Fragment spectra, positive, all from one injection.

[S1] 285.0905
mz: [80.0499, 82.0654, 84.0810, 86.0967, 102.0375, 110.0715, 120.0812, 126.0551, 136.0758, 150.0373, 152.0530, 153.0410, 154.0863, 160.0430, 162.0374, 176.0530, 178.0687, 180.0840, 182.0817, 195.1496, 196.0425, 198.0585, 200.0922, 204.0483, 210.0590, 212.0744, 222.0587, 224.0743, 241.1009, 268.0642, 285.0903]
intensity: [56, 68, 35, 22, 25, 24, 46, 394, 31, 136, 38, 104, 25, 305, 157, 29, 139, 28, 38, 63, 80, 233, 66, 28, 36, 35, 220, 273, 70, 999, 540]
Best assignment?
Tentative composition C12H17N2O4S+. Eluted at 0.5 min.
Fragment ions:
285.0903 C12H17N2O4S+ (precursor)
268.0642 C12H14NO4S+
241.1009 C11H17N2O2S+
224.0743 C11H14NO2S+
222.0587 C11H12NO2S+
200.0922 C9H14NO4+
198.0585 C9H12NO2S+
196.0425 C9H10NO2S+
178.0687 C10H12NS+
162.0374 C9H8NS+
160.0430 C6H10NO2S+
150.0373 C8H8NS+
126.0551 C6H8NO2+
120.0812 C8H10N+
82.0654 C5H8N+
80.0499 C5H6N+

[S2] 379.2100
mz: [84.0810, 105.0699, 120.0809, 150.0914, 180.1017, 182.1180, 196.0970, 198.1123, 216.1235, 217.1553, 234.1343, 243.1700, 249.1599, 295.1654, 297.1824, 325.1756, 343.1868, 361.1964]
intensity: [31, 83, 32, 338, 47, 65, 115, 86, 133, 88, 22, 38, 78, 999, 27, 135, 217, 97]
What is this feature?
Ion C16H31N2O8+, likely [M+H]+ of C16H30N2O8; structure open. Likely class: Carboxylic acids and derivatives. Eluted at 0.6 min.
Fragment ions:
361.1964 C16H29N2O7+
343.1868 C16H27N2O6+
325.1756 C16H25N2O5+
295.1654 C15H23N2O4+
249.1599 C14H21N2O2+
217.1553 C10H21N2O3+
216.1235 C10H18NO4+
198.1123 C10H16NO3+
196.0970 C10H14NO3+
182.1180 C10H16NO2+
180.1017 C10H14NO2+
150.0914 C9H12NO+
105.0699 C8H9+
Candidates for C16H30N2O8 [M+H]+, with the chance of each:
CC(C)C(NC(=O)C(NCC(=O)C(O)C(O)C(O)CO)C(C)C)C(=O)O (in silico): 15%
CC(C)C(NC(=O)C(NCC1(O)OCC(O)C(O)C1O)C(C)C)C(=O)O (in silico): 4%
something else: 81%

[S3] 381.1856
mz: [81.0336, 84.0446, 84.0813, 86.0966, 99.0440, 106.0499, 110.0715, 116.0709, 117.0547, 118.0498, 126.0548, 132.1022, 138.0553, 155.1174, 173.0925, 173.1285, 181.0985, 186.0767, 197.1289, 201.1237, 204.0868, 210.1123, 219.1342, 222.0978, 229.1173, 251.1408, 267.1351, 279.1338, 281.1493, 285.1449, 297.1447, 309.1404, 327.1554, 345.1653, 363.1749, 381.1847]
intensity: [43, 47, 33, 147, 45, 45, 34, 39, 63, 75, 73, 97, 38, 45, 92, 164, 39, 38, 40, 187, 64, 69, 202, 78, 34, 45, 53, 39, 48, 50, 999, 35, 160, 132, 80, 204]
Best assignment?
Ion C15H29N2O9+, likely [M+H]+ of C15H28N2O9; structure open. Likely class: Carboxylic acids and derivatives. Eluted at 0.7 min.
Fragment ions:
381.1847 C15H29N2O9+ (precursor)
363.1749 C15H27N2O8+
345.1653 C15H25N2O7+
327.1554 C15H23N2O6+
297.1447 C14H21N2O5+
285.1449 C13H21N2O5+
281.1493 C14H21N2O4+
267.1351 C13H19N2O4+
222.0978 C8H16NO6+
219.1342 C9H19N2O4+
204.0868 C8H14NO5+
201.1237 C9H17N2O3+
197.1289 C10H17N2O2+
173.1285 C8H17N2O2+
173.0925 C7H13N2O3+
155.1174 C8H15N2O+
132.1022 C6H14NO2+
126.0548 C6H8NO2+
118.0498 C4H8NO3+
117.0547 C5H9O3+
106.0499 C3H8NO3+
99.0440 C5H7O2+
86.0966 C5H12N+
84.0446 C4H6NO+
81.0336 C5H5O+
Candidates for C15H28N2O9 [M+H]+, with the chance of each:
CC(C)CC(NC(=O)C(CO)NCC(=O)C(O)C(O)C(O)CO)C(=O)O (in silico): 10%
something else: 90%

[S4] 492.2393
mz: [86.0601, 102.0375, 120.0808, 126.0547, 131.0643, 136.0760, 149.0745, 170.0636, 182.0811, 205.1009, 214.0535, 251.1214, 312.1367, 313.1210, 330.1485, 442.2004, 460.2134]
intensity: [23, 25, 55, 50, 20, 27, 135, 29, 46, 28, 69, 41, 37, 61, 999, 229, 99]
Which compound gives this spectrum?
No annotation. Eluted at 0.7 min.

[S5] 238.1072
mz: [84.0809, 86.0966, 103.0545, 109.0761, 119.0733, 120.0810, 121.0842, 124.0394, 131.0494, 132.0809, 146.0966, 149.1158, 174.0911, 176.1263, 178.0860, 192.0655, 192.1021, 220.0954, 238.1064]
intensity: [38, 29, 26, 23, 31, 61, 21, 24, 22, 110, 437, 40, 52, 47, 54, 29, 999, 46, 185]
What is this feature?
Ion C12H16NO4+, likely [M+H]+ of C12H15NO4; structure open. Likely class: Carboxylic acids and derivatives. Eluted at 0.7 min.
Fragment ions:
238.1064 C12H16NO4+ (precursor)
192.1021 C11H14NO2+
178.0860 C10H12NO2+
174.0911 C11H12NO+
146.0966 C10H12N+
132.0809 C9H10N+
120.0810 C8H10N+
Candidates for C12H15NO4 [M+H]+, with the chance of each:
1-carboxyethylphenylalanine, CC(NC(Cc1ccccc1)C(=O)O)C(=O)O: 30%
something else: 70%

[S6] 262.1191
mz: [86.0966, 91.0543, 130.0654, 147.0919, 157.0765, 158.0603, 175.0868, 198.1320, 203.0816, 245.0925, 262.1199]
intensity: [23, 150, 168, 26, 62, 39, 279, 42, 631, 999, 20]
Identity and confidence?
The ion is C13H16N3O3+. Eluted at 1.4 min.
Fragment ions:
262.1199 C13H16N3O3+ (precursor)
245.0925 C13H13N2O3+
203.0816 C11H11N2O2+
175.0868 C10H11N2O+
157.0765 C10H9N2+
130.0654 C9H8N+
91.0543 C7H7+

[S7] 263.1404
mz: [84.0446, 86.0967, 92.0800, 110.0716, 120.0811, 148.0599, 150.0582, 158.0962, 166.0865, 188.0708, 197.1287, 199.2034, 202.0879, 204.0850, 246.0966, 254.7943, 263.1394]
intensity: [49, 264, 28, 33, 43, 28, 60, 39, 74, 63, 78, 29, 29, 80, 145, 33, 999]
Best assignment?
The ion is C14H19N2O3+. Possibly formed in the source. Eluted at 1.4 min.
Fragment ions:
263.1394 C14H19N2O3+ (precursor)
197.1287 C10H17N2O2+
188.0708 C11H10NO2+
166.0865 C9H12NO2+
158.0962 C11H12N+
120.0811 C8H10N+
86.0967 C5H12N+
84.0446 C4H6NO+

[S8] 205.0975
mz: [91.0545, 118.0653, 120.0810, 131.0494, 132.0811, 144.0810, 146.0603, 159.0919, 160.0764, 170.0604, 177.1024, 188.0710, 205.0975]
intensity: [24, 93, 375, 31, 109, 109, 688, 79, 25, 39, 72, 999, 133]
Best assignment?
The ion is C11H13N2O2+. Possibly formed in the source. Eluted at 1.5 min.
Fragment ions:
205.0975 C11H13N2O2+ (precursor)
188.0710 C11H10NO2+
177.1024 C10H13N2O+
159.0919 C10H11N2+
146.0603 C9H8NO+
144.0810 C10H10N+
132.0811 C9H10N+
120.0810 C8H10N+
118.0653 C8H8N+

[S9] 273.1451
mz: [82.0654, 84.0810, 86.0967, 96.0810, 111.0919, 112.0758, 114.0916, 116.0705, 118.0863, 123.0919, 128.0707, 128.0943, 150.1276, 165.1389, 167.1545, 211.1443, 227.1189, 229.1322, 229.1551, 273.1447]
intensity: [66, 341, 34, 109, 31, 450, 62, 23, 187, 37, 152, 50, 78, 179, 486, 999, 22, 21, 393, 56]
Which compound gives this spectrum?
Ion C12H21N2O5+, likely [M+H]+ of C12H20N2O5; structure open. Likely class: Carboxylic acids and derivatives. Eluted at 1.8 min.
Fragment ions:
273.1447 C12H21N2O5+ (precursor)
229.1551 C11H21N2O3+
211.1443 C11H19N2O2+
167.1545 C10H19N2+
165.1389 C10H17N2+
150.1276 C10H16N+
128.0707 C6H10NO2+
118.0863 C5H12NO2+
114.0916 C6H12NO+
112.0758 C6H10NO+
96.0810 C6H10N+
84.0810 C5H10N+
82.0654 C5H8N+

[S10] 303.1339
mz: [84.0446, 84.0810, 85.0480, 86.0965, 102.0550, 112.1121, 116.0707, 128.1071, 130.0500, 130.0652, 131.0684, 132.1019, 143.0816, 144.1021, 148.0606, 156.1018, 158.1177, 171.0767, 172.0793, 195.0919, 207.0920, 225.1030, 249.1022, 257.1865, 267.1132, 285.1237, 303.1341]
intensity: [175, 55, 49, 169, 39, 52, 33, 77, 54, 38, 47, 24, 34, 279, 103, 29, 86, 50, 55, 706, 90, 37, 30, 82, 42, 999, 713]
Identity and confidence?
Ion C16H19N2O4+, likely [M+H]+ of C16H18N2O4; structure open. Eluted at 1.9 min.
Fragment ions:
303.1341 C16H19N2O4+ (precursor)
285.1237 C16H17N2O3+
267.1132 C16H15N2O2+
207.0920 C14H11N2+
195.0919 C13H11N2+
171.0767 C7H11N2O3+
148.0606 C5H10NO4+
144.1021 C7H14NO2+
130.0500 C5H8NO3+
128.1071 C7H14NO+
112.1121 C7H14N+
86.0965 C5H12N+
84.0810 C5H10N+
84.0446 C4H6NO+
Candidates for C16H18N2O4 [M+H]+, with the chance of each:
Aspergillspin B, OCC(O)C(O)CC(O)c1nccc2c1[nH]c1ccccc12: 53%
something else: 47%

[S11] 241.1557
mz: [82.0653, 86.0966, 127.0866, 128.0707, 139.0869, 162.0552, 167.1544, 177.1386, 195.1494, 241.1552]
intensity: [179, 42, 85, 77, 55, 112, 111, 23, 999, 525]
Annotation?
Ion C12H21N2O3+, likely [M+H]+ of C12H20N2O3; structure open. Likely class: Carboxylic acids and derivatives. Eluted at 2.0 min.
Fragment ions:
241.1552 C12H21N2O3+ (precursor)
195.1494 C11H19N2O+
167.1544 C10H19N2+
139.0869 C7H11N2O+
128.0707 C6H10NO2+
127.0866 C6H11N2O+
86.0966 C5H12N+
82.0653 C5H8N+
Candidates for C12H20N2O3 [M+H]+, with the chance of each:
CCC(C)C(NC(=O)C1=NCCCC1)C(=O)O (in silico): 13%
CC(C)CC(NC(=O)C1=NCCCC1)C(=O)O (in silico): 5%
CCC(C)C(NC(=O)C(C)=C1CNC1)C(=O)O: 3%
something else: 79%

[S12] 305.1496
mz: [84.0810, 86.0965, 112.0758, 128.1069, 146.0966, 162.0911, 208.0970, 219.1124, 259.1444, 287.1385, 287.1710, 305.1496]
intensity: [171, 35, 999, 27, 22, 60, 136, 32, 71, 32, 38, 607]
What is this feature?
Ion C16H21N2O4+, likely [M+H]+ of C16H20N2O4; structure open. Likely class: Carboxylic acids and derivatives. Eluted at 2.0 min.
Fragment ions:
305.1496 C16H21N2O4+ (precursor)
259.1444 C15H19N2O2+
208.0970 C11H14NO3+
162.0911 C10H12NO+
112.0758 C6H10NO+
84.0810 C5H10N+
Candidates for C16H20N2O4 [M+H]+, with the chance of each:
CC(=O)N1CCCC1C(=O)NC(Cc1ccccc1)C(=O)O: 23%
CC(=O)NC(Cc1ccccc1)C(=O)N1CCCC1C(=O)O: 4%
something else: 73%

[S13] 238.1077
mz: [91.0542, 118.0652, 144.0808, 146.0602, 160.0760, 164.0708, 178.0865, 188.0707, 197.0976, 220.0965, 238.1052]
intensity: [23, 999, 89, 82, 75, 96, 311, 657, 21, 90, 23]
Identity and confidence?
Ion C12H16NO4+, likely [M+H]+ of C12H15NO4; structure open. Likely class: Carboxylic acids and derivatives. Eluted at 2.0 min.
Fragment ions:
238.1052 C12H16NO4+ (precursor)
220.0965 C12H14NO3+
188.0707 C11H10NO2+
178.0865 C10H12NO2+
164.0708 C9H10NO2+
160.0760 C10H10NO+
146.0602 C9H8NO+
144.0808 C10H10N+
118.0652 C8H8N+
Candidates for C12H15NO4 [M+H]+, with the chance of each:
methyl 2-acetamido-3-hydroxy-3-phenylpropanoate, COC(=O)C(NC(C)=O)C(O)c1ccccc1: 12%
something else: 88%

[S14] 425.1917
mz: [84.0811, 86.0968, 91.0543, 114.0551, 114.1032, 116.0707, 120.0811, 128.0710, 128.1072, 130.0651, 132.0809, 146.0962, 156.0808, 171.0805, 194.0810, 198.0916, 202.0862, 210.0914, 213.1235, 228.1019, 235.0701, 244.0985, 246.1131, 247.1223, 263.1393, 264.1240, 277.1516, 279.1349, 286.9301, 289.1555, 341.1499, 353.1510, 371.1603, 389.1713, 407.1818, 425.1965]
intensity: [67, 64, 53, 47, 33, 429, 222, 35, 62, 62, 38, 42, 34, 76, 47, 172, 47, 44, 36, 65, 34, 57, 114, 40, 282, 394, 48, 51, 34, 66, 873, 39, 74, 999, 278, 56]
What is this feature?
Ion C20H29N2O8+, likely [M+H]+ of C20H28N2O8; structure open. Likely class: Carboxylic acids and derivatives. Eluted at 2.0 min.
Fragment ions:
425.1965 C20H29N2O8+ (precursor)
407.1818 C20H27N2O7+
389.1713 C20H25N2O6+
371.1603 C20H23N2O5+
341.1499 C19H21N2O4+
289.1555 C16H21N2O3+
279.1349 C14H19N2O4+
264.1240 C14H18NO4+
263.1393 C14H19N2O3+
247.1223 C17H15N2+
246.1131 C14H16NO3+
228.1019 C14H14NO2+
210.0914 C14H12NO+
202.0862 C12H12NO2+
198.0916 C13H12NO+
194.0810 C10H12NO3+
171.0805 C12H11O+
146.0962 C10H12N+
130.0651 C9H8N+
128.1072 C7H14NO+
120.0811 C8H10N+
116.0707 C5H10NO2+
114.0551 C5H8NO2+
91.0543 C7H7+
86.0968 C5H12N+
84.0811 C5H10N+
Candidates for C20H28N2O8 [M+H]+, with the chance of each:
O=C(CNC(Cc1ccccc1)C(=O)N1CCCC1C(=O)O)C(O)C(O)C(O)CO (in silico): 13%
O=C(O)C1CCCN1C(=O)C(Cc1ccccc1)NCC1(O)OC(CO)C(O)C1O (in silico): 4%
something else: 83%

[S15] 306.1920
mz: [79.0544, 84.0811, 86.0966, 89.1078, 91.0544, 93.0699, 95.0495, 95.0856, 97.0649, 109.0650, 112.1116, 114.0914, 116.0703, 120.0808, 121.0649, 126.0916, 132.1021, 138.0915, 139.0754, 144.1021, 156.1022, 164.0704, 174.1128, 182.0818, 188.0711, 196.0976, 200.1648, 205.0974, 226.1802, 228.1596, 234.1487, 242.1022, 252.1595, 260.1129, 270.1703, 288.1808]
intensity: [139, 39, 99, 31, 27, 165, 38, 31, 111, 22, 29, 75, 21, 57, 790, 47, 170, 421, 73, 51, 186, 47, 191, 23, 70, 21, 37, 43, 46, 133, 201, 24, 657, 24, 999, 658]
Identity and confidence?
Ion C14H28NO6+, likely [M+H]+ of C14H27NO6; structure open. Eluted at 2.0 min.
Fragment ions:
288.1808 C14H26NO5+
270.1703 C14H24NO4+
252.1595 C14H22NO3+
234.1487 C14H20NO2+
228.1596 C12H22NO3+
226.1802 C13H24NO2+
174.1128 C8H16NO3+
164.0704 C9H10NO2+
156.1022 C8H14NO2+
144.1021 C7H14NO2+
139.0754 C8H11O2+
138.0915 C8H12NO+
132.1021 C6H14NO2+
126.0916 C7H12NO+
121.0649 C8H9O+
120.0808 C8H10N+
114.0914 C6H12NO+
97.0649 C6H9O+
93.0699 C7H9+
86.0966 C5H12N+
79.0544 C6H7+

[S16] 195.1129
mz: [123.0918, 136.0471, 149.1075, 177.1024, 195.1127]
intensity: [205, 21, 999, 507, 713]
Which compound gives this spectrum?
The ion is C10H15N2O2+. Eluted at 2.1 min.
Fragment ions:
195.1127 C10H15N2O2+ (precursor)
177.1024 C10H13N2O+
149.1075 C9H13N2+
123.0918 C7H11N2+
Candidates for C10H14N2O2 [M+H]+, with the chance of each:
3-ethyl-4-(1H-imidazol-5-ylmethyl)oxolan-2-one, CCC1C(=O)OCC1Cc1cnc[nH]1: 11%
Laccarin, CC(O)=C1C(O)=NC2C1=NCCC2C: 7%
3-(4,5,6,7-tetrahydro-1H-benzimidazol-2-yl)propanoic acid, O=C(O)CCc1nc2c([nH]1)CCCC2: 4%
something else: 78%

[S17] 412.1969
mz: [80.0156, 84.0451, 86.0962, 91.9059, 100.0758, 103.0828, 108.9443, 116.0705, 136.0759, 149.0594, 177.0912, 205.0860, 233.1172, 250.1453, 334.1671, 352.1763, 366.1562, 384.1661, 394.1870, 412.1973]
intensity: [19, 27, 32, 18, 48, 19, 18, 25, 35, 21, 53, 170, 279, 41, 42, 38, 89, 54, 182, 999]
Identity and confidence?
Ion C20H30NO8+; neutral C20H29NO8, RDBE 7; structure open. Eluted at 2.2 min.
Fragment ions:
412.1973 C20H30NO8+ (precursor)
394.1870 C20H28NO7+
384.1661 C18H26NO8+
366.1562 C18H24NO7+
352.1763 C18H26NO6+
233.1172 C14H17O3+
205.0860 C12H13O3+
177.0912 C11H13O2+
149.0594 C9H9O2+
136.0759 C8H10NO+
116.0705 C5H10NO2+
100.0758 C5H10NO+
86.0962 C5H12N+
84.0451 C4H6NO+

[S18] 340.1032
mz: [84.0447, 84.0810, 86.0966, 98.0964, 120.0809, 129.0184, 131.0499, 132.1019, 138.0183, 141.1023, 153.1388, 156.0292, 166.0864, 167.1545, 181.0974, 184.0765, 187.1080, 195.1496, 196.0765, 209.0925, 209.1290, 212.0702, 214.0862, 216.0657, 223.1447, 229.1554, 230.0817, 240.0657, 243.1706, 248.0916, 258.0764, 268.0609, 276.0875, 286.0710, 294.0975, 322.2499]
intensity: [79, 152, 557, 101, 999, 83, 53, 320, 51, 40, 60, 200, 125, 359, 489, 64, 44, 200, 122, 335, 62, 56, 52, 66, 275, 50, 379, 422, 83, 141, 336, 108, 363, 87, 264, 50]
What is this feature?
Ion C15H18NO8+, likely [M+H]+ of C15H17NO8; structure open. Likely class: Carboxylic acids and derivatives. Eluted at 2.2 min.
Fragment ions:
294.0975 C14H16NO6+
286.0710 C15H12NO5+
276.0875 C14H14NO5+
268.0609 C15H10NO4+
258.0764 C14H12NO4+
248.0916 C13H14NO4+
240.0657 C14H10NO3+
230.0817 C13H12NO3+
216.0657 C12H10NO3+
214.0862 C13H12NO2+
212.0702 C13H10NO2+
196.0765 C13H10NO+
184.0765 C12H10NO+
166.0864 C9H12NO2+
156.0292 C6H6NO4+
138.0183 C6H4NO3+
131.0499 C9H7O+
129.0184 C5H5O4+
120.0809 C8H10N+
98.0964 C6H12N+
86.0966 C5H12N+
84.0810 C5H10N+
84.0447 C4H6NO+
Candidates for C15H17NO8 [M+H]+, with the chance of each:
O=C(O)CC(O)(CC(=O)O)C(=O)NC(Cc1ccccc1)C(=O)O: 20%
O=C(O)CC(O)(CC(=O)NC(Cc1ccccc1)C(=O)O)C(=O)O: 17%
something else: 63%

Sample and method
Organism or sample type: Bacillus subtilis
Mass spectrometer: Q Exactive
Study: Bacillus-Fungus interaction IV
Keywords: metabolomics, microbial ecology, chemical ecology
